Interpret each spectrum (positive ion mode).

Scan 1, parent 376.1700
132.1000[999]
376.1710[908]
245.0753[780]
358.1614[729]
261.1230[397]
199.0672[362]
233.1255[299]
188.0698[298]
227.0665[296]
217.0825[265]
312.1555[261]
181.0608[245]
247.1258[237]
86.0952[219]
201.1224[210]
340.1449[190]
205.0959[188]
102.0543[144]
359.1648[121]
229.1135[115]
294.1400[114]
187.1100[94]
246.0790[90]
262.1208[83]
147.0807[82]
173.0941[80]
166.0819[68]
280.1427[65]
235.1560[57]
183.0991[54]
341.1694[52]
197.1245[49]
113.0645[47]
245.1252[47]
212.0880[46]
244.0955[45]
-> Likely formula C15H25N3O8 ([M+H]+, ion C15H26N3O8+). Eluted at 64 s.
Assigned peaks: 86.0952 C5H12N+; 102.0543 C4H8NO2+; 132.1000 C6H14NO2+; 147.0807 C10H11O+; 166.0819 C4H12N3O4+; 181.0608 C8H9N2O3+; 183.0991 C5H15N2O5+; 188.0698 C11H10NO2+; 201.1224 C9H17N2O3+; 205.0959 C11H13N2O2+; 212.0880 C5H14N3O6+; 217.0825 C8H13N2O5+; 227.0665 C9H11N2O5+; 244.0955 C14H14NO3+; 245.0753 C9H13N2O6+; 247.1258 C10H19N2O5+; 261.1230 C14H17N2O3+; 262.1208 C13H16N3O3+; 312.1555 C14H22N3O5+; 358.1614 C15H24N3O7+; 376.1710 precursor

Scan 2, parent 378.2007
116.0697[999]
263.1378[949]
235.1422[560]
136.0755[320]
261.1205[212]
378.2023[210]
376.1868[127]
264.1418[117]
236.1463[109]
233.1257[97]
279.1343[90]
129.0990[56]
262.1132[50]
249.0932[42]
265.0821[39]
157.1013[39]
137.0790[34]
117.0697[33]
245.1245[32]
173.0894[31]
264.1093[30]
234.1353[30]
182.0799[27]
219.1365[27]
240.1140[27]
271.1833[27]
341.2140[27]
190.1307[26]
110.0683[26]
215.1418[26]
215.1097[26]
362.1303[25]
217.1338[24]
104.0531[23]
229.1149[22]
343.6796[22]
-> Likely formula C19H27N3O5 ([M+H]+, ion C19H28N3O5+). Eluted at 110 s.
Structure candidates for C19H27N3O5 [M+H]+, most likely first: Val-Tyr-Pro, CC(C)C(N)C(=O)NC(Cc1ccc(O)cc1)C(=O)N1CCCC1C(=O)O: 0.13; Tyr-Val-Pro, CC(C)C(NC(=O)C(N)Cc1ccc(O)cc1)C(=O)N1CCCC1C(=O)O: 0.04; not listed: 0.83
Assigned peaks: 116.0697 C5H10NO2+; 136.0755 C8H10NO+; 235.1422 C13H19N2O2+; 249.0932 C17H13O2+; 261.1205 C14H17N2O3+; 263.1378 C14H19N2O3+; 279.1343 C14H19N2O4+; 378.2023 precursor

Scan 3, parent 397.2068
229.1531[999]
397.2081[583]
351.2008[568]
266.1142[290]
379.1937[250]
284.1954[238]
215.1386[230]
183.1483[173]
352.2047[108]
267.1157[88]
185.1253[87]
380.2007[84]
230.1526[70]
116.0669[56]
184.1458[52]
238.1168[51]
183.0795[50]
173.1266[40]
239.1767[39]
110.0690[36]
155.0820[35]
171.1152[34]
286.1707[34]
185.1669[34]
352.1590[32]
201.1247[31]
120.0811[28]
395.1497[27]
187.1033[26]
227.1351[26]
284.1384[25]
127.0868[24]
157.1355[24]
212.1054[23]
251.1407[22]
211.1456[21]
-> Likely formula C18H28N4O6 ([M+H]+, ion C18H29N4O6+). Eluted at 151 s.
Structure candidates for C18H28N4O6 [M+H]+, most likely first: CCC(C)C(NC(=O)C1CCCN1C(=O)CNC(=O)C1CCC(=O)N1)C(=O)O (in silico): 0.18; CC(C)CC(NC(=O)C1CCCN1C(=O)CNC(=O)C1CCC(=O)N1)C(=O)O (in silico): 0.05; not listed: 0.77
Assigned peaks: 183.0795 C13H11O+; 183.1483 C10H19N2O+; 215.1386 C10H19N2O3+; 229.1531 C11H21N2O3+; 230.1526 C15H20NO+; 238.1168 C11H16N3O3+; 284.1954 C14H26N3O3+; 351.2008 C17H27N4O4+; 379.1937 C18H27N4O5+; 397.2081 precursor

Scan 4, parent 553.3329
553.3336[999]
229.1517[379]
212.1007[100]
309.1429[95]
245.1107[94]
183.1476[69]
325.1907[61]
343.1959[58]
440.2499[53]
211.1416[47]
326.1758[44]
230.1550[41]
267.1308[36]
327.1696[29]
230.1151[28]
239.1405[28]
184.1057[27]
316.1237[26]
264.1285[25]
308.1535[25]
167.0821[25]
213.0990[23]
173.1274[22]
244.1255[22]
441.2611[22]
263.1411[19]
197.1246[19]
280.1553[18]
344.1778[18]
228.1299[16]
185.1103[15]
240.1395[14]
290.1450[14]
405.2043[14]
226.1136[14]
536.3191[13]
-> Likely formula C26H44N6O7 ([M+H]+, ion C26H45N6O7+). Eluted at 163 s.
Assigned peaks: 167.0821 C8H11N2O2+; 173.1274 C8H17N2O2+; 197.1246 C5H17N4O4+; 228.1299 C5H18N5O5+; 229.1517 C11H21N2O3+; 244.1255 C5H18N5O6+; 264.1285 C8H18N5O5+; 308.1535 C10H22N5O6+; 316.1237 C11H18N5O6+; 327.1696 C14H23N4O5+; 553.3336 precursor

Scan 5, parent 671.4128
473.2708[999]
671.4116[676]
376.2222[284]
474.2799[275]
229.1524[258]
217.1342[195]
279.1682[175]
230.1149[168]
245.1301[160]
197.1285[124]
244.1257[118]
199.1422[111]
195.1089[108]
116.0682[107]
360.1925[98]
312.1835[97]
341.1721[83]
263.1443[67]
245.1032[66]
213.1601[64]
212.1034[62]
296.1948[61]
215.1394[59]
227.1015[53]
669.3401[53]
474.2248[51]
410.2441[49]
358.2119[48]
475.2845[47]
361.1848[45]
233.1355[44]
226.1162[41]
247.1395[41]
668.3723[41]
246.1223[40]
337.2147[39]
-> Likely formula C35H54N6O7 ([M+H]+, ion C35H55N6O7+). Eluted at 215 s.
Structure candidates for C35H54N6O7 [M+H]+, most likely first: CC(C)CC(NC(=O)C(Cc1ccccc1)NC(=O)C1CCCN1C(=O)C1CCCN1C(=O)C(NC(=O)C(N)C(C)C)C(C)C)C(=O)O: 0.13; CC(C)CC(NC(=O)C1CCCN1C(=O)C(Cc1ccccc1)NC(=O)C1CCCN1C(=O)C(NC(=O)C(N)C(C)C)C(C)C)C(=O)O (in silico): 0.05; not listed: 0.82
Assigned peaks: 195.1089 C5H15N4O4+; 197.1285 C10H17N2O2+; 212.1034 C9H14N3O3+; 213.1601 C11H21N2O2+; 215.1394 C10H19N2O3+; 217.1342 C13H17N2O+; 229.1524 C11H21N2O3+; 244.1257 C5H18N5O6+; 246.1223 C13H16N3O2+; 247.1395 C9H19N4O4+; 410.2441 C24H32N3O3+; 474.2248 C24H32N3O7+; 671.4116 precursor

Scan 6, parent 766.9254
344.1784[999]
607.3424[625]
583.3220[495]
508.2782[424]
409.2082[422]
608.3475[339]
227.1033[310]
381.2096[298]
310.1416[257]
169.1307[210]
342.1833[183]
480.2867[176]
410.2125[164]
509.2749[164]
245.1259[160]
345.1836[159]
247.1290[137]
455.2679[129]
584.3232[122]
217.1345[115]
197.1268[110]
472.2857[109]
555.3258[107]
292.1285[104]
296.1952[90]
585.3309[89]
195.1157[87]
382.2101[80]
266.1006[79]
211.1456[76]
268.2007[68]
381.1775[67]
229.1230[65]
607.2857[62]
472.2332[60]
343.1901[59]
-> Unassigned. Eluted at 241 s.

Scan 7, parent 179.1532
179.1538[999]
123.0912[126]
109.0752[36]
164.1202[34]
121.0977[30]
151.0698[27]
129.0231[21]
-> Likely formula C11H18N2 ([M+H]+, ion C11H19N2+). Eluted at 285 s.
Structure candidates for C11H18N2 [M+H]+, most likely first: Cc1cnc(C)c(CCC(C)C)n1: 0.13; not listed: 0.87
Assigned peaks: 109.0752 C6H9N2+; 123.0912 C7H11N2+; 179.1538 precursor

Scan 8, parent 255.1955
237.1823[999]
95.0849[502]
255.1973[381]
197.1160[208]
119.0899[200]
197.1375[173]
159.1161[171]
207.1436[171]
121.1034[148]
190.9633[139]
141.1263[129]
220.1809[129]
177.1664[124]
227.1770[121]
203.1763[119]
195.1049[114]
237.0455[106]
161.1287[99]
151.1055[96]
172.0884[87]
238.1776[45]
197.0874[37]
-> Ion formula C15H27O3+; adduct and structure open. Eluted at 311 s.
Assigned peaks: 95.0849 C7H11+; 141.1263 C9H17O+; 159.1161 C12H15+; 197.1160 C11H17O3+; 237.1823 C15H25O2+; 255.1973 precursor

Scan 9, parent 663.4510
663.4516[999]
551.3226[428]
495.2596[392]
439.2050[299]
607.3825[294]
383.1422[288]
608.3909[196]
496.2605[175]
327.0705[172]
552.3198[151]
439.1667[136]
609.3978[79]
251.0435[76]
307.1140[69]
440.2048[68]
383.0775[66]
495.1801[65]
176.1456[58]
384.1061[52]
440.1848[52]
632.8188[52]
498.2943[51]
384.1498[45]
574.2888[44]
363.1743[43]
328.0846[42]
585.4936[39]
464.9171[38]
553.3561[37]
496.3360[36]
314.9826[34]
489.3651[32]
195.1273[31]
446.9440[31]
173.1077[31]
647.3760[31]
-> Ion formula C42H64O4P+; adduct and structure open. Likely class: Organic phosphoric acids and derivatives. Eluted at 540 s.
Structure candidates for C42H63O4P [M+H]+, most likely first: Tris(2,4-di-tert-butylphenyl)phosphate, CC(C)(C)c1ccc(OP(=O)(Oc2ccc(C(C)(C)C)cc2C(C)(C)C)Oc2ccc(C(C)(C)C)cc2C(C)(C)C)c(C(C)(C)C)c1: 0.15; not listed: 0.85
Assigned peaks: 251.0435 C12H12O4P+; 307.1140 C23H15O+; 383.1422 C22H24O4P+; 439.2050 C26H32O4P+; 495.2596 C30H40O4P+; 551.3226 C34H48O4P+; 663.4516 precursor

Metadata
Organism: Staphylococcus capitis
Instrument: maXis
This injection: medium: Tryptic Soy Broth; extract: methanol; material: bacterial culture supernatant extract; setting: healthy human skin isolate
Dataset: Staphylococcus healthy skin isolates
